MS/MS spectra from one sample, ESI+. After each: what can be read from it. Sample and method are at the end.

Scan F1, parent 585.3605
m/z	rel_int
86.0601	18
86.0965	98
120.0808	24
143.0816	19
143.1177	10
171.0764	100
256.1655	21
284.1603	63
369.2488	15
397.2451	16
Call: Ion C27H49N6O8+, likely [M+H]+ of C27H48N6O8; structure open. tR 2.8 min.
Assigned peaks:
  86.0601 C4H8NO+
  86.0965 C5H12N+
  120.0808 C8H10N+
  143.0816 C6H11N2O2+
  143.1177 C7H15N2O+
  171.0764 C7H11N2O3+
  256.1655 C12H22N3O3+
  284.1603 C13H22N3O4+
  397.2451 C19H33N4O5+

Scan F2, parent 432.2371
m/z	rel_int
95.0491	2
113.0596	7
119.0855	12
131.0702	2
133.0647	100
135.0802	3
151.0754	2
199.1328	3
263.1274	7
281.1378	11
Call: Ion formula C24H34NO6+; adduct and structure open. tR 4.8 min.
Assigned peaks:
  113.0596 C6H9O2+
  119.0855 C9H11+
  133.0647 C9H9O+
  263.1274 C15H19O4+
  281.1378 C15H21O5+

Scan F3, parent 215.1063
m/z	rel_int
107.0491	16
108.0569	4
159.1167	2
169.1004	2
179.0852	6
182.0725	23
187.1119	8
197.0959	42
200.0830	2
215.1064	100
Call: Ion formula C14H15O2+; adduct and structure open. tR 4.9 min.
Assigned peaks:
  107.0491 C7H7O+
  108.0569 C7H8O+•
  159.1167 C12H15+ (loss of C2O2)
  169.1004 C13H13+ (loss of CH2O2)
  179.0852 C14H11+ (loss of 2 H2O)
  182.0725 C13H10O+•
  187.1119 C13H15O+ (loss of CO)
  197.0959 C14H13O+ (loss of H2O)
  215.1064 precursor

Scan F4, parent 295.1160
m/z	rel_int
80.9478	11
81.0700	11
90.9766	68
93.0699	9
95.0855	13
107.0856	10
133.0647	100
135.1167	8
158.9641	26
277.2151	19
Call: Ion formula C15H19O6+; adduct and structure open. tR 4.5 min.
Assigned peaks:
  81.0700 C6H9+
  93.0699 C7H9+
  95.0855 C7H11+
  107.0856 C8H11+
  133.0647 C9H9O+
  135.1167 C10H15+

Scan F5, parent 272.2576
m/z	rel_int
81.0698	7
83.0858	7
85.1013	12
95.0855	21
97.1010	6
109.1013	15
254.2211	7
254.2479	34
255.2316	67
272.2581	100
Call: Tentative: Myristoyl Ethanolamide (C16H33NO2, [M+H]+), CCCCCCCCCCCCCC(=O)NCCO, or a close isomer. Shorthand NAE 14:0. Chain, branch and double-bond positions are not determined. Belongs to Organic nitrogen compounds / Organonitrogen compounds. tR 5.3 min.
Assigned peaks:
  81.0698 C6H9+
  83.0858 C6H11+
  85.1013 C6H13+
  95.0855 C7H11+
  97.1010 C7H13+
  109.1013 C8H13+
  254.2479 C16H32NO+ (loss of H2O)
  255.2316 C16H31O2+ (loss of NH3)
  272.2581 precursor

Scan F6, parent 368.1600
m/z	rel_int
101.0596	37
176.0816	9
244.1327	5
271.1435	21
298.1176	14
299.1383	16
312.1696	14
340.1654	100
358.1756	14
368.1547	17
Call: Best ion formula, uncertain: C20H22N3O4+. tR 3.4 min.
Assigned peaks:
  101.0596 C5H9O2+
  176.0816 C9H10N3O+
  244.1327 C15H18NO2+
  271.1435 C16H19N2O2+ (loss of C4H3NO2)
  298.1176 C16H16N3O3+ (loss of C4H6O)
  299.1383 C17H19N2O3+ (loss of C3H3NO)
  312.1696 C18H22N3O2+ (loss of C2O2)
  340.1654 C19H22N3O3+ (loss of CO)

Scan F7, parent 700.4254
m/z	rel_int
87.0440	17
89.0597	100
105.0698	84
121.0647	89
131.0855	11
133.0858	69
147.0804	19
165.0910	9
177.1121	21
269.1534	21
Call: Ion C36H62NO12+, likely [M+NH4]+ of C36H58O12; structure open. tR 4.5 min.
Assigned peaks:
  87.0440 C4H7O2+
  89.0597 C4H9O2+
  105.0698 C8H9+
  121.0647 C8H9O+
  131.0855 C10H11+
  133.0858 C6H13O3+
  147.0804 C10H11O+
  165.0910 C10H13O2+
  177.1121 C8H17O4+
  269.1534 C18H21O2+

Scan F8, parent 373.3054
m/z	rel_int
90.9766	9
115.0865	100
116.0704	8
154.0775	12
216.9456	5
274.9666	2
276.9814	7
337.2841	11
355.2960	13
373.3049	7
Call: Ion C20H41N2O4+, likely [M+H]+ of C20H40N2O4; structure open. tR 4.1 min.
Assigned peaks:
  115.0865 C5H11N2O+
  116.0704 C5H10NO2+
  154.0775 C12H10+•
  337.2841 C20H37N2O2+ (loss of 2 H2O)
  355.2960 C20H39N2O3+ (loss of H2O)
  373.3049 precursor

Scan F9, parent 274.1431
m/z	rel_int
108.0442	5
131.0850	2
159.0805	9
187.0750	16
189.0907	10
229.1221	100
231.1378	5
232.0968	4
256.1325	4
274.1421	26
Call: Ion formula C16H20NO3+; adduct and structure open. tR 3.4 min.
Assigned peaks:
  108.0442 C6H6NO+
  159.0805 C11H11O+
  187.0750 C12H11O2+ (loss of C4H9NO)
  189.0907 C12H13O2+ (loss of C4H7NO)
  229.1221 C15H17O2+ (loss of CH3NO)
  231.1378 C15H19O2+ (loss of HNCO)
  232.0968 C13H14NO3+ (loss of C3H6)
  274.1421 precursor

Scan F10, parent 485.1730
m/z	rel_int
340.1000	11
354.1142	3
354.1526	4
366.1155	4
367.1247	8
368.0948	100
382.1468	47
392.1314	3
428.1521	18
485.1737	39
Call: Ion C25H29N2O6S+, likely [M+H]+ of C25H28N2O6S; structure open. Class: Carboxylic acids and derivatives. tR 4.8 min.
Assigned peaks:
  340.1000 C19H18NO3S+
  354.1526 C21H24NO2S+
  366.1155 C21H20NO3S+
  367.1247 C24H19N2S+
  368.0948 C20H18NO4S+
  382.1468 C22H24NO3S+
  428.1521 C23H26NO5S+ (loss of C2H3NO)
  485.1737 precursor

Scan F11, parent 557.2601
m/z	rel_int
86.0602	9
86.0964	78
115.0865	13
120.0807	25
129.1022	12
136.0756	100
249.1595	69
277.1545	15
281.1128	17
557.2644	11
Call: Ion C28H37N4O8+, likely [M+H]+ of C28H36N4O8; structure open. Class: Polypeptides. tR 2.5 min.
Possible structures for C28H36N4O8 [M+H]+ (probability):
  13% CC(C)CC(NC(=O)C(N)Cc1ccc(O)cc1)C(=O)NC(CC(=O)O)C(=O)NC(Cc1ccccc1)C(=O)O (in silico)
  3% CCC(C)C(NC(=O)C(N)Cc1ccc(O)cc1)C(=O)NC(CC(=O)O)C(=O)NC(Cc1ccccc1)C(=O)O (in silico)
  84% something else
Assigned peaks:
  86.0602 C4H8NO+
  86.0964 C5H12N+
  115.0865 C5H11N2O+
  120.0807 C8H10N+
  129.1022 C6H13N2O+
  136.0756 C8H10NO+
  249.1595 C14H21N2O2+
  277.1545 C15H21N2O3+
  281.1128 C13H17N2O5+
  557.2644 precursor

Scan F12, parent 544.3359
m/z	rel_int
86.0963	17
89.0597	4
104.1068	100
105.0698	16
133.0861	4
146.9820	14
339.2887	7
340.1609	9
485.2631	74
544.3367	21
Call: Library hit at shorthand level: LPC 18:1 | C26H52NO7P | [M+Na]+. Compound class: lysophosphatidylcholine. tR 5.2 min.
Assigned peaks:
  86.0963 C5H12N+
  104.1068 C5H14NO+
  146.9820 C2H5NaO4P+
  339.2887 C21H39O3+
  485.2631 C23H43NaO7P+ (loss of C3H9N)
  544.3367 precursor

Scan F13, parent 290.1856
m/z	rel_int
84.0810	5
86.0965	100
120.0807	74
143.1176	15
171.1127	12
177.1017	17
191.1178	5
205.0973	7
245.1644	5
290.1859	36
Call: Precursor ion composition C16H24N3O2+; no structure assigned. tR 2.6 min.
Assigned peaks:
  84.0810 C5H10N+
  86.0965 C5H12N+
  120.0807 C8H10N+
  143.1176 C7H15N2O+
  171.1127 C8H15N2O2+
  177.1017 C10H13N2O+
  191.1178 C11H15N2O+ (loss of C5H9NO)
  205.0973 C11H13N2O2+ (loss of C5H11N)
  245.1644 C15H21N2O+ (loss of CH3NO)
  290.1859 precursor

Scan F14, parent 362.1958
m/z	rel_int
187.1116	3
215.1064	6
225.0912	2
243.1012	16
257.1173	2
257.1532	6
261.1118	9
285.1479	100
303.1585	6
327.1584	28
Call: Ion formula C20H28NO5+; adduct and structure open. tR 4.2 min.
Assigned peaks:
  215.1064 C14H15O2+
  243.1012 C15H15O3+
  257.1532 C17H21O2+
  261.1118 C15H17O4+
  285.1479 C18H21O3+ (loss of C2H7NO2)
  303.1585 C18H23O4+ (loss of C2H5NO)
  327.1584 C20H23O4+ (loss of H2O + NH3)

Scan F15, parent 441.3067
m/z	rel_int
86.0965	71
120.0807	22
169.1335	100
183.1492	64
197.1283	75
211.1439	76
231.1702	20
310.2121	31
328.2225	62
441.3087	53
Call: Ion C22H41N4O5+, likely [M+H]+ of C22H40N4O5; structure open. tR 2.5 min.
Assigned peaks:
  86.0965 C5H12N+
  120.0807 C8H10N+
  169.1335 C9H17N2O+
  183.1492 C10H19N2O+
  197.1283 C10H17N2O2+
  211.1439 C11H19N2O2+
  231.1702 C11H23N2O3+
  310.2121 C16H28N3O3+
  328.2225 C16H30N3O4+
  441.3087 precursor

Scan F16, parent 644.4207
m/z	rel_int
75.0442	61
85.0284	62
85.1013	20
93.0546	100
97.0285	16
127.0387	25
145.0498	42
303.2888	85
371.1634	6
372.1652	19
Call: Ion C30H62NO13+, likely [M+NH4]+ of C30H58O13; structure open. Class: Glycerolipids. tR 5.1 min.
Possible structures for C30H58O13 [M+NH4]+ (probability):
  13% CCCCCCCCCCCCCCCOCC(O)COC1OC(CO)C(O)C(OC2OC(CO)C(O)C(O)C2O)C1O
  11% GGL 2, CCC(C)CCCCCCCCCCCOCC(O)COC1OC(CO)C(O)C(OC2OC(CO)C(O)C(O)C2O)C1O
  76% something else
Assigned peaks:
  75.0442 C3H7O2+
  85.0284 C4H5O2+
  85.1013 C6H13+
  93.0546 C3H9O3+
  97.0285 C5H5O2+
  127.0387 C6H7O3+
  145.0498 C6H9O4+
  303.2888 C18H39O3+

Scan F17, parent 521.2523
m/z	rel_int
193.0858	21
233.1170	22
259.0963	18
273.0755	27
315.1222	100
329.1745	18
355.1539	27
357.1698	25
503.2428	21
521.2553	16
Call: Ion formula C31H37O7+; adduct and structure open. tR 5.0 min.
Assigned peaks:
  193.0858 C11H13O3+
  233.1170 C14H17O3+
  259.0963 C15H15O4+
  273.0755 C15H13O5+
  315.1222 C18H19O5+
  329.1745 C20H25O4+
  355.1539 C21H23O5+
  357.1698 C21H25O5+
  503.2428 C31H35O6+ (loss of H2O)
  521.2553 precursor

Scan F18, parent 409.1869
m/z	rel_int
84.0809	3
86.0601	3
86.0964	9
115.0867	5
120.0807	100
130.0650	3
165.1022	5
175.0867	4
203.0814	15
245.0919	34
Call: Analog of H-phe-trp-oh (NC(Cc1ccccc1)C(=O)NC(Cc1c[nH]c2ccccc12)C(=O)O); mass difference +57.0215, +C2H3NO. That gives C22H24N4O4 ([M+H]+). Treat the relationship as a lead only. tR 2.7 min.
Assigned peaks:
  84.0809 C5H10N+
  86.0964 C5H12N+
  120.0807 C8H10N+
  130.0650 C9H8N+
  175.0867 C10H11N2O+
  203.0814 C11H11N2O2+
  245.0919 C13H13N2O3+

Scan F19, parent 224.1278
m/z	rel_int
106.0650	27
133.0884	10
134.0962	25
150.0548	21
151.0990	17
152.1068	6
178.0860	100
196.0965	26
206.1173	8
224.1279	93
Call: Ion formula C12H18NO3+; adduct and structure open. Class: Benzene and substituted derivatives. tR 3.1 min.
Assigned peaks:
  106.0650 C7H8N+
  134.0962 C9H12N+ (loss of C3H6O3)
  150.0548 C8H8NO2+ (loss of C4H10O)
  151.0990 C9H13NO+•
  152.1068 C9H14NO+ (loss of C3H4O2)
  178.0860 C10H12NO2+ (loss of C2H6O)
  196.0965 C10H14NO3+ (loss of C2H4)
  206.1173 C12H16NO2+ (loss of H2O)
  224.1279 precursor

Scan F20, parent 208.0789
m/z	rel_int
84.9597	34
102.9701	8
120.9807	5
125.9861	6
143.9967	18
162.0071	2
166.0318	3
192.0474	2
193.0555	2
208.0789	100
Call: Not annotated. tR 3.8 min.

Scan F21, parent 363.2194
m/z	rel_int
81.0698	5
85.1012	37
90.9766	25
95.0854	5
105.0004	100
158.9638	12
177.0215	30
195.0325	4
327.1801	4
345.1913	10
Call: Ion C18H35O5S+, likely [M+H]+ of C18H34O5S; structure open. tR 5.3 min.
Possible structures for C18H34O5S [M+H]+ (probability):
  12% CCCCCCCCCCCCOC(=O)CCS(=O)CCC(=O)O (in silico)
  88% something else
Assigned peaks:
  81.0698 C6H9+
  85.1012 C6H13+
  95.0854 C7H11+
  105.0004 C3H5O2S+
  177.0215 C6H9O4S+
  195.0325 C6H11O5S+

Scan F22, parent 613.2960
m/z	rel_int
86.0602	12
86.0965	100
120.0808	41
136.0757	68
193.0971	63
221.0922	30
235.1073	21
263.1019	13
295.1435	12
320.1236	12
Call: Ion C30H41N6O8+, likely [M+H]+ of C30H40N6O8; structure open. Class: Polypeptides. tR 2.4 min.
Assigned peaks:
  86.0602 C4H8NO+
  86.0965 C5H12N+
  120.0808 C8H10N+
  136.0757 C8H10NO+
  193.0971 C10H13N2O2+
  221.0922 C11H13N2O3+
  235.1073 C12H15N2O3+
  263.1019 C13H15N2O4+
  295.1435 C18H19N2O2+
  320.1236 C15H18N3O5+

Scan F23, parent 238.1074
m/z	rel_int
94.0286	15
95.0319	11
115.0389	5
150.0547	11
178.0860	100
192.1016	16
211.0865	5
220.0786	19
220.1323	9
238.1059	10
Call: Ion C12H16NO4+, likely [M+H]+ of C12H15NO4; structure open. tR 3.2 min.
Assigned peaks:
  94.0286 C5H4NO+
  115.0389 C5H7O3+
  150.0547 C8H8NO2+ (loss of C4H8O2)
  178.0860 C10H12NO2+ (loss of C2H4O2)
  192.1016 C11H14NO2+ (loss of CH2O2)
  238.1059 precursor

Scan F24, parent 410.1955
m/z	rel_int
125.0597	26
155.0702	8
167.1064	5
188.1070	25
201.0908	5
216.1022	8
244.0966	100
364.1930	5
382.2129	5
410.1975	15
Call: Ion C24H28NO5+, likely [M+H]+ of C24H27NO5; structure open. tR 4.4 min.
Assigned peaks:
  125.0597 C7H9O2+
  155.0702 C8H11O3+
  167.1064 C10H15O2+
  188.1070 C12H14NO+
  201.0908 C13H13O2+
  216.1022 C13H14NO2+
  244.0966 C14H14NO3+
  410.1975 precursor

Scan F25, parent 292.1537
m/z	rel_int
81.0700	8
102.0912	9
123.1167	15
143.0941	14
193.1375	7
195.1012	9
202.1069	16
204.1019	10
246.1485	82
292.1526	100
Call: Ion C16H22NO4+, likely [M+H]+ of C16H21NO4; structure open. tR 3.0 min.
Assigned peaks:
  81.0700 C6H9+
  102.0912 C5H12NO+
  123.1167 C9H15+
  195.1012 C11H15O3+ (loss of C5H7NO)
  202.1069 C9H16NO4+ (loss of C7H6)
  204.1019 C12H14NO2+ (loss of C4H8O2)
  246.1485 C15H20NO2+ (loss of CH2O2)
  292.1526 precursor

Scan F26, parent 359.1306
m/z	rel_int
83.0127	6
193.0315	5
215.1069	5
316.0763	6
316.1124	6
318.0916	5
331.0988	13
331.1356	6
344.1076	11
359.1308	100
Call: Formula C20H22O4S ([M+H]+), rings plus double bonds: 10. No structure assigned. tR 5.3 min.
Assigned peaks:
  83.0127 C4H3O2+
  193.0315 C10H9O2S+
  215.1069 C14H15O2+
  316.0763 C17H16O4S+•
  316.1124 C18H20O3S+•
  318.0916 C17H18O4S+•
  331.0988 C18H19O4S+ (loss of C2H4)
  331.1356 C19H23O3S+ (loss of CO)
  344.1076 C19H20O4S+•
  359.1308 precursor

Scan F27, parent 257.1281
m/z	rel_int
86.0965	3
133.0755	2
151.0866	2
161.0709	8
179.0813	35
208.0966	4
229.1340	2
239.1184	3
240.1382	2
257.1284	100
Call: Ion formula C15H17N2O2+; adduct and structure open. tR 2.5 min.
Assigned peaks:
  86.0965 C5H12N+
  133.0755 C8H9N2+
  151.0866 C8H11N2O+
  161.0709 C9H9N2O+ (loss of C6H8O)
  179.0813 C9H11N2O2+ (loss of C6H6)
  229.1340 C14H17N2O+ (loss of CO)
  239.1184 C15H15N2O+ (loss of H2O)
  257.1284 precursor

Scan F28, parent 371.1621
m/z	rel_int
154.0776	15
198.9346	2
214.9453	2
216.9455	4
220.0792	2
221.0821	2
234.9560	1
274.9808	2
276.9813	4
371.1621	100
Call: No annotation. tR 5.2 min.

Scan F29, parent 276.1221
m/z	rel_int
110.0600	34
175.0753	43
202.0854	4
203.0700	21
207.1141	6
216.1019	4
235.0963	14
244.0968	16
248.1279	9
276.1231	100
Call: Ion formula C15H18NO4+; adduct and structure open. tR 3.4 min.
Assigned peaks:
  110.0600 C6H8NO+
  175.0753 C11H11O2+
  202.0854 C12H12NO2+ (loss of C3H6O2)
  203.0700 C12H11O3+ (loss of C3H7NO)
  216.1019 C13H14NO2+ (loss of C2H4O2)
  235.0963 C13H15O4+ (loss of C2H3N)
  244.0968 C14H14NO3+ (loss of CH4O)
  248.1279 C14H18NO3+ (loss of CO)
  276.1231 precursor

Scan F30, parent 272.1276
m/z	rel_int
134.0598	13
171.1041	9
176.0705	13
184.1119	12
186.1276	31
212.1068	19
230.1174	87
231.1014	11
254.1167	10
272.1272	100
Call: Ion C16H18NO3+, likely [M+H]+ of C16H17NO3; structure open. tR 3.0 min.
Assigned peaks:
  134.0598 C8H8NO+
  171.1041 C12H13N+•
  176.0705 C10H10NO2+ (loss of C6H8O)
  184.1119 C13H14N+ (loss of C3H4O3)
  186.1276 C13H16N+ (loss of C3H2O3)
  212.1068 C14H14NO+ (loss of C2H4O2)
  230.1174 C14H16NO2+ (loss of C2H2O)
  231.1014 C14H15O3+ (loss of C2H3N)
  254.1167 C16H16NO2+ (loss of H2O)
  272.1272 precursor

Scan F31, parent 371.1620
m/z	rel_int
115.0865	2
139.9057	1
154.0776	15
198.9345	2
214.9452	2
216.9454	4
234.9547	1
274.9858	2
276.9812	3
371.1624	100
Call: No confident match or formula. tR 5.3 min.

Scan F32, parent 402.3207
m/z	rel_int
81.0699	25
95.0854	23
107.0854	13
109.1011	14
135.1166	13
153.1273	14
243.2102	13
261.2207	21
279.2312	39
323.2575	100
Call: Ion C22H44NO5+, likely [M+NH4]+ of C22H40O5; structure open. Class: Fatty Acyls. tR 5.6 min.
Possible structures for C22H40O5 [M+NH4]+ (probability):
  7% CCCCCC=CCC1OC1CCCCCCCC(=O)OCCOCCO (in silico)
  3% CCCCCC1OC1CC=CCCCCCCCC(=O)OCCOCCO (in silico)
  90% something else
Assigned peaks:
  81.0699 C6H9+
  95.0854 C7H11+
  107.0854 C8H11+
  109.1011 C8H13+
  135.1166 C10H15+
  153.1273 C10H17O+
  323.2575 C20H35O3+ (loss of C2H9NO2)

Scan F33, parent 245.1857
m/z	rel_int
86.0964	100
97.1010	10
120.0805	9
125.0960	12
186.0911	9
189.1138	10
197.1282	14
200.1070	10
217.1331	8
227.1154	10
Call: Ion C12H25N2O3+, likely [M+H]+ of C12H24N2O3; structure open. Class: Carboxylic acids and derivatives. tR 2.4 min.
Possible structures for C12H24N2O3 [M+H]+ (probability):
  17% Leucylleucine, CC(C)CC(N)C(=O)NC(CC(C)C)C(=O)O
  6% H-Leu-Ile-OH, CCC(C)C(NC(=O)C(N)CC(C)C)C(=O)O
  3% Isoleucylisoleucine, CCC(C)C(N)C(=O)NC(C(=O)O)C(C)CC
  74% something else
Assigned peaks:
  86.0964 C5H12N+
  97.1010 C7H13+
  120.0805 C8H10N+
  125.0960 C8H13O+
  197.1282 C10H17N2O2+ (loss of C2H8O)

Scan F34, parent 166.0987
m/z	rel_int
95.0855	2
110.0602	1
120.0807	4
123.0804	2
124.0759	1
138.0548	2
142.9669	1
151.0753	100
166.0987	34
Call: Unassigned. tR 2.7 min.

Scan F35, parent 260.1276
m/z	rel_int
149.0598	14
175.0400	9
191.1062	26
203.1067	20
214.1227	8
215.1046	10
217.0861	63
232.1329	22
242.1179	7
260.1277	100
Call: Ion formula C15H18NO3+; adduct and structure open. tR 3.1 min.
Assigned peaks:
  149.0598 C9H9O2+
  191.1062 C12H15O2+ (loss of C3H3NO)
  203.1067 C13H15O2+ (loss of C2H3NO)
  214.1227 C14H16NO+ (loss of CH2O2)
  217.0861 C13H13O3+ (loss of C2H5N)
  232.1329 C14H18NO2+ (loss of CO)
  242.1179 C15H16NO2+ (loss of H2O)
  260.1277 precursor

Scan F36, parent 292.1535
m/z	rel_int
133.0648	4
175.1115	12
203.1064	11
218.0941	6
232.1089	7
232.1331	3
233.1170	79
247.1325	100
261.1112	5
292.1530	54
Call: Best ion formula, uncertain: C16H22NO4+. tR 3.4 min.
Assigned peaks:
  133.0648 C9H9O+
  175.1115 C12H15O+
  203.1064 C13H15O2+ (loss of C3H7NO2)
  233.1170 C14H17O3+ (loss of C2H5NO)
  247.1325 C15H19O3+ (loss of CH3NO)
  261.1112 C15H17O4+ (loss of CH5N)
  292.1530 precursor

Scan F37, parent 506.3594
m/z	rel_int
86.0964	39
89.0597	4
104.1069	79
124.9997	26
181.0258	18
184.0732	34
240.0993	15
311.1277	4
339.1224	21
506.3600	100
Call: [M+H]+ of LPC O-18:2, C26H52NO6P. tR 5.4 min.
Assigned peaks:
  86.0964 C5H12N+
  104.1069 C5H14NO+
  124.9997 C2H6O4P+
  181.0258 C5H10O5P+
  184.0732 C5H15NO4P+
  240.0993 C8H19NO5P+
  506.3600 precursor

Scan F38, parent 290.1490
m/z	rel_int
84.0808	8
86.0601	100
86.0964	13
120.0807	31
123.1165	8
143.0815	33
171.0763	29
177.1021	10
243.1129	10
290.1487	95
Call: Ion formula C15H20N3O3+; adduct and structure open. Class: Carboxylic acids and derivatives. tR 2.0 min.
Assigned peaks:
  84.0808 C5H10N+
  86.0601 C4H8NO+
  86.0964 C5H12N+
  120.0807 C8H10N+
  123.1165 C9H15+
  143.0815 C6H11N2O2+
  171.0763 C7H11N2O3+
  177.1021 C10H13N2O+
  243.1129 C14H15N2O2+ (loss of CH5NO)
  290.1487 precursor

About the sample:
Sample origin: Homo sapiens
Mass spectrometer: Q Exactive
This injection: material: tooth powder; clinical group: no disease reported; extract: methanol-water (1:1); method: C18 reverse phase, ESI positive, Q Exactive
Project: phase2 1000 teeth
Tags: Teeth, Stains
